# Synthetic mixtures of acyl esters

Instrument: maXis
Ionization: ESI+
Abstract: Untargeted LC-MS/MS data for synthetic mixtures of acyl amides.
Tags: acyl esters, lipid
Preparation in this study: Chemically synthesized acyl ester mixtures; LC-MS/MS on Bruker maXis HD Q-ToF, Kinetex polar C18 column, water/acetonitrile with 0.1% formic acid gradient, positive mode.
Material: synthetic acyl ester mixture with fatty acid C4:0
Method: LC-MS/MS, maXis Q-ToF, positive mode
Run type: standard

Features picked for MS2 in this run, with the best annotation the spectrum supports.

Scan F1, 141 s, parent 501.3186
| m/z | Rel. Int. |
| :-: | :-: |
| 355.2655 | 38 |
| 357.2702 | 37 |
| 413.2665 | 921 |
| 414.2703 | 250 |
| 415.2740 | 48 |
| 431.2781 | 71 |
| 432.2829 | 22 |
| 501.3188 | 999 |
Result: Ion C28H46NaO6+, likely [M+Na]+ of C28H46O6; structure open. Class: Steroids and steroid derivatives.
Structure candidates for C28H46O6 [M+Na]+, most likely first: CCCC(=O)OC1CCC2(C)C(C1)CC(O)C1C2CC(O)C2(C)C(C(C)CCC(=O)O)CCC12 (in silico): 0.07 | CC(CCC(=O)OCC=CCO)C1CCC2C3C(O)CC4CC(O)CCC4(C)C3CC(O)C12C: 0.06 | other: 0.87

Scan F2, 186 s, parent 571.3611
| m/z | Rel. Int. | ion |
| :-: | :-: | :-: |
| 335.2406 | 19 |  |
| 353.2440 | 15 |  |
| 355.2621 | 40 | C24H35O2+ |
| 356.2695 | 27 |  |
| 357.2695 | 33 |  |
| 395.2566 | 483 | C24H36NaO3+ |
| 396.2597 | 155 |  |
| 397.2630 | 23 |  |
| 483.3081 | 586 |  |
| 484.3119 | 174 |  |
| 485.3131 | 35 |  |
| 571.3595 | 999 | C32H52NaO7+ (precursor) |
Result: Ion C32H52NaO7+, likely [M+Na]+ of C32H52O7; structure open. Class: Steroids and steroid derivatives.
Structure candidates for C32H52O7 [M+Na]+, most likely first: CCCC(=O)OC1CC2CC(O)CCC2(C)C2CC(OC(=O)CCC)C3(C)C(C(C)CCC(=O)O)CCC3C12: 0.24 | CCCC(=O)OC1CCC2(C)C(C1)CC(OC(=O)CCC)C1C2CC(O)C2(C)C(C(C)CCC(=O)O)CCC12 (in silico): 0.03 | other: 0.73

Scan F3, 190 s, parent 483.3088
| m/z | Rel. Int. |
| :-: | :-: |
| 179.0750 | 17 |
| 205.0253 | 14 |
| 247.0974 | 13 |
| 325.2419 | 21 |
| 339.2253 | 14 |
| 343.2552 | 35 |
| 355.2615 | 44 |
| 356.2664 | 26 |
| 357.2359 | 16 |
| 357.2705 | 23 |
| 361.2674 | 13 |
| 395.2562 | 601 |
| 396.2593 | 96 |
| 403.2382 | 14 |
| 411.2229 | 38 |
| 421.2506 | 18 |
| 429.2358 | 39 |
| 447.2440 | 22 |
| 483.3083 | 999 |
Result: Ion C28H44NaO5+, likely [M+Na]+ of C28H44O5; structure open.

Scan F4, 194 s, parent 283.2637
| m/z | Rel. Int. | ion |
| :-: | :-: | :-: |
| 147.1172 | 38 |  |
| 149.1328 | 999 | C11H17+ |
| 150.1371 | 66 |  |
| 151.1461 | 89 |  |
| 153.1278 | 308 | C10H17O+ |
| 154.1290 | 35 |  |
| 157.1220 | 41 | C9H17O2+ |
| 163.1478 | 652 |  |
| 164.1499 | 90 |  |
| 165.1642 | 54 | C12H21+ |
| 167.1441 | 182 |  |
| 168.1459 | 35 |  |
| 177.1653 | 363 |  |
| 178.1659 | 57 |  |
| 181.1587 | 59 | C12H21O+ |
| 191.1797 | 247 |  |
| 192.1865 | 38 |  |
| 195.1731 | 54 | C13H23O+ |
| 196.1764 | 28 |  |
| 205.1588 | 27 |  |
| 205.1941 | 89 | C15H25+ |
| 209.1900 | 88 | C14H25O+ |
| 223.2072 | 40 |  |
| 247.2423 | 221 | C18H31+ |
| 248.2449 | 63 |  |
| 265.2546 | 84 |  |
| 266.2513 | 39 |  |
Result: Ion formula C18H35O2+; adduct and structure open. Class: Fatty Acyls. May be an in-source fragment.

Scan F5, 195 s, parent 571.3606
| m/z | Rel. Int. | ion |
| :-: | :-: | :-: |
| 160.1213 | 10 |  |
| 163.1554 | 10 |  |
| 181.1603 | 13 |  |
| 355.2638 | 23 | C24H35O2+ |
| 356.2687 | 37 |  |
| 357.2676 | 27 |  |
| 395.2573 | 201 |  |
| 396.2567 | 78 |  |
| 397.2549 | 10 |  |
| 483.3080 | 460 |  |
| 484.3118 | 132 |  |
| 485.3177 | 21 |  |
| 569.3272 | 12 |  |
| 571.3611 | 999 | C32H52NaO7+ (precursor) |
Result: Ion C32H52NaO7+, likely [M+Na]+ of C32H52O7; structure open. Class: Steroids and steroid derivatives.
Structure candidates for C32H52O7 [M+Na]+, most likely first: CCCC(=O)OC1CC2CC(O)CCC2(C)C2CC(OC(=O)CCC)C3(C)C(C(C)CCC(=O)O)CCC3C12: 0.24 | CCCC(=O)OC1CCC2(C)C(C1)CC(OC(=O)CCC)C1C2CC(O)C2(C)C(C(C)CCC(=O)O)CCC12 (in silico): 0.03 | other: 0.73

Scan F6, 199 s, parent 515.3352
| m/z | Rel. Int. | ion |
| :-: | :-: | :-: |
| 427.2827 | 999 |  |
| 428.2862 | 311 |  |
| 429.2883 | 43 |  |
| 445.2915 | 69 | C25H42NaO5+ |
| 515.3347 | 793 | C29H48NaO6+ (precursor) |
Result: Ion C29H48NaO6+, likely [M+Na]+ of C29H48O6; structure open. Class: Steroids and steroid derivatives.

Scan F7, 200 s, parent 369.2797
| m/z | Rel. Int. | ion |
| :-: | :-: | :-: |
| 145.1010 | 500 | C11H13+ |
| 147.1167 | 421 | C11H15+ |
| 148.1209 | 83 |  |
| 157.1016 | 272 | C12H13+ |
| 159.1179 | 384 |  |
| 161.1329 | 290 | C12H17+ |
| 169.1011 | 166 | C13H13+ |
| 171.1173 | 227 | C13H15+ |
| 173.1335 | 289 |  |
| 175.1123 | 98 | C12H15O+ |
| 183.1164 | 167 | C14H15+ |
| 185.1328 | 382 | C14H17+ |
| 187.1494 | 247 |  |
| 196.1245 | 94 | C15H16+• |
| 199.1484 | 388 | C15H19+ |
| 200.1524 | 88 |  |
| 201.1627 | 198 | C15H21+ |
| 209.1329 | 139 | C16H17+ |
| 211.1487 | 488 | C16H19+ |
| 213.1642 | 541 | C16H21+ |
| 215.1792 | 124 | C16H23+ |
| 225.1640 | 219 | C17H21+ |
| 227.1433 | 155 | C16H19O+ |
| 227.1797 | 236 | C17H23+ |
| 229.1593 | 177 | C16H21O+ |
| 239.1795 | 213 | C18H23+ |
| 241.1592 | 89 | C17H21O+ |
| 241.1954 | 135 | C18H25+ |
| 243.1738 | 122 | C17H23O+ |
| 254.2044 | 139 |  |
| 255.2098 | 80 | C19H27+ |
| 261.1839 | 137 | C17H25O2+ |
| 275.2017 | 170 |  |
| 319.2454 | 125 |  |
| 337.2537 | 158 |  |
| 369.2800 | 999 | C25H37O2+ (precursor) |
Result: Ion formula C25H37O2+; adduct and structure open. Class: Steroids and steroid derivatives.

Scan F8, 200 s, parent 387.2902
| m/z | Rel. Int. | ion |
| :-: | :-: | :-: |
| 145.1010 | 303 | C11H13+ |
| 146.1056 | 70 |  |
| 147.1172 | 211 | C11H15+ |
| 157.1018 | 170 | C12H13+ |
| 159.1171 | 391 | C12H15+ |
| 161.1329 | 130 | C12H17+ |
| 171.1172 | 120 | C13H15+ |
| 173.1335 | 129 |  |
| 175.1130 | 78 |  |
| 175.1466 | 75 |  |
| 183.1170 | 142 | C14H15+ |
| 185.1330 | 202 | C14H17+ |
| 187.1473 | 68 | C14H19+ |
| 197.1321 | 72 | C15H17+ |
| 199.1489 | 341 |  |
| 200.1513 | 68 |  |
| 201.1650 | 110 |  |
| 209.1335 | 249 |  |
| 211.1477 | 130 | C16H19+ |
| 213.1642 | 380 | C16H21+ |
| 215.1779 | 71 |  |
| 225.1637 | 70 | C17H21+ |
| 227.1431 | 361 | C16H19O+ |
| 227.1805 | 181 |  |
| 237.1642 | 104 |  |
| 239.1812 | 215 |  |
| 254.2041 | 198 |  |
| 255.2097 | 94 |  |
| 259.1693 | 110 | C17H23O2+ |
| 275.2012 | 70 | C18H27O2+ |
| 287.2014 | 87 | C19H27O2+ |
| 309.2044 | 114 |  |
| 319.2424 | 180 | C24H31+ |
| 337.2537 | 157 |  |
| 369.2799 | 999 | C25H37O2+ |
| 370.2825 | 313 |  |
Result: Cholic Acid, Methyl Ester, COC(=O)CCC(C)C1CCC2C3C(O)CC4CC(O)CCC4(C)C3CC(O)C12C or a close isomer (C25H42O5, [M+H-2H2O]+). Class: Steroids and steroid derivatives.
Structure candidates for C25H42O5 [M+H-2H2O]+, most likely first: Cholic Acid, Methyl Ester, COC(=O)CCC(C)C1CCC2C3C(O)CC4CC(O)CCC4(C)C3CC(O)C12C: 0.46 | other: 0.54

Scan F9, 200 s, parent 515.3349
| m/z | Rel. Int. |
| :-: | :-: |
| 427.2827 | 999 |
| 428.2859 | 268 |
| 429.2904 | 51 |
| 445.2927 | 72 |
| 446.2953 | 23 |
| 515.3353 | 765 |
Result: Ion C29H48NaO6+, likely [M+Na]+ of C29H48O6; structure open. Class: Steroids and steroid derivatives.

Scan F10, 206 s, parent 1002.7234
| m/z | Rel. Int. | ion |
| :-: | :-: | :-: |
| 337.2531 | 45 | C24H33O+ |
| 369.2792 | 755 | C25H37O2+ |
| 370.2827 | 212 |  |
| 371.2856 | 30 |  |
| 387.2896 | 247 | C25H39O3+ |
| 388.2936 | 65 |  |
| 405.3002 | 32 |  |
| 427.2820 | 51 | C27H39O4+ |
| 457.3315 | 120 | C29H45O4+ |
| 458.3358 | 40 |  |
| 510.3794 | 415 | C29H52NO6+ |
| 511.3826 | 128 |  |
| 512.3853 | 28 |  |
| 515.3346 | 999 | C31H47O6+ |
| 516.3381 | 89 |  |
Result: Ion C58H100NO12+, likely [2M+NH4]+ of C29H48O6; structure open. Class: Steroids and steroid derivatives. This ion alone may not settle the call.

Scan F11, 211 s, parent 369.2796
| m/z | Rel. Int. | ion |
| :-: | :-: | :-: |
| 145.1013 | 544 | C11H13+ |
| 147.1169 | 405 | C11H15+ |
| 149.0959 | 108 | C10H13O+ |
| 157.1007 | 294 | C12H13+ |
| 159.1168 | 519 | C12H15+ |
| 161.1324 | 251 | C12H17+ |
| 169.1017 | 145 | C13H13+ |
| 171.1167 | 231 | C13H15+ |
| 173.1328 | 180 | C13H17+ |
| 183.1167 | 195 | C14H15+ |
| 185.1326 | 394 | C14H17+ |
| 187.1484 | 241 | C14H19+ |
| 196.1253 | 86 | C15H16+• |
| 197.1328 | 108 | C15H17+ |
| 199.1486 | 379 | C15H19+ |
| 200.1519 | 93 |  |
| 201.1642 | 172 | C15H21+ |
| 209.1329 | 176 | C16H17+ |
| 211.1483 | 446 | C16H19+ |
| 213.1642 | 475 | C16H21+ |
| 214.1676 | 111 |  |
| 215.1798 | 124 | C16H23+ |
| 225.1634 | 194 | C17H21+ |
| 227.1436 | 251 | C16H19O+ |
| 227.1805 | 241 |  |
| 229.1595 | 164 |  |
| 239.1789 | 192 | C18H23+ |
| 241.1944 | 139 | C18H25+ |
| 243.1754 | 96 |  |
| 254.2032 | 137 | C19H26+• |
| 259.1696 | 88 | C17H23O2+ |
| 261.1854 | 151 | C17H25O2+ |
| 275.2012 | 143 | C18H27O2+ |
| 319.2428 | 131 | C24H31+ |
| 337.2547 | 131 |  |
| 369.2795 | 999 | C25H37O2+ (precursor) |
Result: Ion formula C25H37O2+; adduct and structure open. Class: Steroids and steroid derivatives.

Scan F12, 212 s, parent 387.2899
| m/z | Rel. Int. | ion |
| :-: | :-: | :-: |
| 145.1011 | 310 | C11H13+ |
| 147.1178 | 168 |  |
| 157.1008 | 140 | C12H13+ |
| 159.1171 | 381 | C12H15+ |
| 161.1327 | 178 | C12H17+ |
| 169.1016 | 77 | C13H13+ |
| 171.1169 | 114 | C13H15+ |
| 173.1323 | 83 | C13H17+ |
| 183.1171 | 117 | C14H15+ |
| 185.1322 | 210 | C14H17+ |
| 187.1490 | 88 |  |
| 197.1334 | 59 |  |
| 199.1484 | 343 | C15H19+ |
| 201.1634 | 63 | C15H21+ |
| 209.1329 | 205 | C16H17+ |
| 211.1485 | 131 | C16H19+ |
| 213.1640 | 360 | C16H21+ |
| 214.1690 | 70 |  |
| 215.1793 | 89 | C16H23+ |
| 225.1639 | 70 | C17H21+ |
| 227.1449 | 322 |  |
| 227.1807 | 181 |  |
| 228.1472 | 74 |  |
| 229.1589 | 59 | C16H21O+ |
| 237.1638 | 64 |  |
| 239.1806 | 182 |  |
| 241.1966 | 78 |  |
| 254.2033 | 205 | C19H26+• |
| 259.1699 | 128 | C17H23O2+ |
| 287.2015 | 97 |  |
| 319.2420 | 189 | C24H31+ |
| 337.2526 | 171 | C24H33O+ |
| 338.2575 | 65 |  |
| 369.2797 | 999 | C25H37O2+ |
| 370.2823 | 250 |  |
| 385.2921 | 85 |  |
Result: Ion formula C25H39O3+; adduct and structure open. Class: Steroids and steroid derivatives.

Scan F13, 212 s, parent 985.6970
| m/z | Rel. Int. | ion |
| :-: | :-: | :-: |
| 319.2431 | 26 |  |
| 337.2525 | 70 | C24H33O+ |
| 369.2791 | 999 | C25H37O2+ |
| 370.2825 | 270 |  |
| 371.2852 | 39 |  |
| 387.2902 | 154 | C25H39O3+ |
| 388.2937 | 40 |  |
| 457.3318 | 80 | C29H45O4+ |
| 458.3347 | 25 |  |
Result: Ion formula C58H97O12+; adduct and structure open. Class: Steroids and steroid derivatives. This ion alone may not settle the call.

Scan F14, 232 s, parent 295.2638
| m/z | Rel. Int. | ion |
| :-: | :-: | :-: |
| 147.1171 | 999 | C11H15+ |
| 148.1202 | 94 |  |
| 149.1329 | 605 | C11H17+ |
| 150.1368 | 78 |  |
| 151.1110 | 280 | C10H15O+ |
| 151.1470 | 92 | C11H19+ |
| 153.1266 | 82 | C10H17O+ |
| 161.1327 | 821 | C12H17+ |
| 162.1352 | 117 |  |
| 163.1475 | 421 | C12H19+ |
| 165.1291 | 138 |  |
| 165.1638 | 147 | C12H21+ |
| 167.1445 | 65 |  |
| 175.1494 | 403 |  |
| 177.1653 | 83 |  |
| 179.1439 | 202 |  |
| 179.1808 | 109 |  |
| 181.1609 | 105 |  |
| 189.1632 | 230 |  |
| 190.1671 | 57 |  |
| 193.1598 | 49 |  |
| 195.1741 | 36 |  |
| 203.1816 | 111 |  |
| 205.1944 | 106 | C15H25+ |
| 207.1700 | 45 |  |
| 217.1951 | 48 | C16H25+ |
| 219.2105 | 110 | C16H27+ |
| 220.2097 | 40 |  |
| 221.2303 | 100 |  |
| 245.2276 | 794 |  |
| 246.2312 | 143 |  |
| 263.2377 | 282 | C18H31O+ |
| 264.2404 | 46 |  |
| 267.0001 | 69 |  |
| 281.0492 | 60 |  |
| 283.0288 | 53 |  |
Result: Ion C19H35O2+, likely [M+H]+ of C19H34O2; structure open. Class: Fatty Acyls.

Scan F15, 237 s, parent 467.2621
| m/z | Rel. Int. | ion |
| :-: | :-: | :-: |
| 149.0420 | 18 |  |
| 167.0545 | 39 | C5H11O6+ |
| 171.1053 | 31 |  |
| 207.0310 | 39 |  |
| 223.0642 | 95 |  |
| 224.0641 | 66 |  |
| 225.0466 | 109 |  |
| 225.1098 | 237 | C10H18NaO4+ |
| 226.0438 | 106 |  |
| 226.1133 | 28 |  |
| 227.0396 | 85 |  |
| 245.2282 | 19 |  |
| 251.1242 | 128 | C12H20NaO4+ |
| 265.1415 | 684 | C13H22NaO4+ |
| 266.1443 | 74 |  |
| 269.0027 | 17 |  |
| 269.1388 | 17 |  |
| 270.9743 | 18 |  |
| 281.0511 | 54 |  |
| 282.0485 | 47 |  |
| 283.0490 | 86 |  |
| 284.0297 | 20 |  |
| 285.0088 | 48 |  |
| 286.0125 | 18 |  |
| 299.0610 | 69 |  |
| 300.0636 | 109 |  |
| 301.0602 | 111 |  |
| 302.0591 | 47 |  |
| 339.1787 | 427 |  |
| 340.1828 | 94 |  |
| 341.1934 | 19 |  |
| 356.0654 | 26 |  |
| 379.2095 | 507 |  |
| 380.2133 | 98 |  |
| 381.2158 | 37 |  |
| 467.2625 | 999 | C23H40NaO8+ (precursor) |
Result: Ion C23H40NaO8+, likely [M+Na]+ of C23H40O8; structure open.

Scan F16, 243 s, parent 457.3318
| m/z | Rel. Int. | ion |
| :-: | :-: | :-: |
| 145.1021 | 194 |  |
| 147.1171 | 109 | C11H15+ |
| 157.1020 | 115 |  |
| 159.1172 | 145 | C12H15+ |
| 161.1325 | 53 | C12H17+ |
| 169.1005 | 43 |  |
| 171.1176 | 99 |  |
| 173.1326 | 63 | C13H17+ |
| 183.1169 | 81 |  |
| 185.1330 | 125 | C14H17+ |
| 187.1485 | 78 | C14H19+ |
| 199.1485 | 177 | C15H19+ |
| 200.1511 | 47 |  |
| 201.1644 | 69 |  |
| 209.1326 | 95 |  |
| 211.1493 | 136 |  |
| 213.1642 | 224 | C16H21+ |
| 215.1813 | 69 |  |
| 225.1629 | 58 | C17H21+ |
| 227.1434 | 167 | C16H19O+ |
| 227.1796 | 194 | C17H23+ |
| 228.1471 | 42 |  |
| 228.1822 | 38 |  |
| 229.1580 | 54 | C16H21O+ |
| 239.1793 | 69 | C18H23+ |
| 241.1949 | 105 | C18H25+ |
| 254.2041 | 109 |  |
| 255.2087 | 45 |  |
| 259.1684 | 65 | C17H23O2+ |
| 261.1862 | 69 |  |
| 275.2009 | 61 | C18H27O2+ |
| 319.2432 | 135 |  |
| 320.2481 | 38 |  |
| 337.2547 | 142 |  |
| 369.2798 | 999 | C25H37O2+ |
| 370.2825 | 286 |  |
Result: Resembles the [M+H-2H2O]+ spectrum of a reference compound (CC(CCCC(=O)O)C1CCC2C3C(O)CC4CC(O)CCC4(C)C3CC(O)C12C, m/z 387.2894); the precursor differs by +C4H6O. Ion formula C29H45O4+. Treat the relationship as a lead only.

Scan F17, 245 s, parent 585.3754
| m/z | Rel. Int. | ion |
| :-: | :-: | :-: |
| 355.2615 | 15 |  |
| 356.2688 | 17 |  |
| 369.2809 | 24 |  |
| 371.2873 | 18 |  |
| 398.3190 | 19 |  |
| 409.2720 | 647 | C25H38NaO3+ |
| 410.2749 | 220 |  |
| 411.2793 | 27 |  |
| 497.3236 | 493 |  |
| 498.3289 | 143 |  |
| 499.3299 | 26 |  |
| 585.3763 | 999 | C33H54NaO7+ (precursor) |
Result: Ion C33H54NaO7+, likely [M+Na]+ of C33H54O7; structure open. Class: Steroids and steroid derivatives.
Structure candidates for C33H54O7 [M+Na]+, most likely first: CCCC(=O)OC1CCC2(C)C(C1)CC(OC(=O)CCC)C1C2CC(O)C2(C)C(C(C)CCC(=O)OC)CCC12 (in silico): 0.11 | CCCC(=O)OC1CCC2(C)C(C1)CC(O)C1C2CC(OC(=O)CCC)C2(C)C(C(C)CCC(=O)OC)CCC12 (in silico): 0.06 | other: 0.83

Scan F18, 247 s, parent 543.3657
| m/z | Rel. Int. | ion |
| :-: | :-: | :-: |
| 369.2775 | 52 | C25H37O2+ |
| 455.3138 | 999 |  |
| 456.3176 | 299 |  |
| 457.3203 | 52 |  |
| 473.3235 | 63 |  |
| 474.3271 | 24 |  |
| 543.3658 | 832 | C31H52NaO6+ (precursor) |
Result: Ion C31H52NaO6+, likely [M+Na]+ of C31H52O6; structure open. Class: Steroids and steroid derivatives.
